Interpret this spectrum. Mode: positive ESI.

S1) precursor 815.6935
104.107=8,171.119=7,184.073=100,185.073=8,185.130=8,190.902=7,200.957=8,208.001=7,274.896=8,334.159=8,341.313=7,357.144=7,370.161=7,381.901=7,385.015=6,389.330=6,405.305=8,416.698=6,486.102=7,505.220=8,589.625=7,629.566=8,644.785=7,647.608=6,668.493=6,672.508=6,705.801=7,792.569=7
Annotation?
sphingomyelin; SM 42:1;O2; C47H95N2O6P; [M+H]+. Retention time: 12.9 min.
Peaks: 589.625 C41H81O+ | 341.313 C20H41N2O2+ | 184.073 C5H15NO4P+ | 104.107 C5H14NO+

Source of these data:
Species: Mus musculus
MS platform: maXis
Study design: Control mouse dataset with aqueous (A) and organic (B) extraction fractions of numbered samples, plus chow, stool, control and QC samples. Runs are triplicate injections of each sample.
Preparation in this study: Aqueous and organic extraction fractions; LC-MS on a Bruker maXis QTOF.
Extract: aqueous
Dataset: Mouse dataset
Tags: Mouse
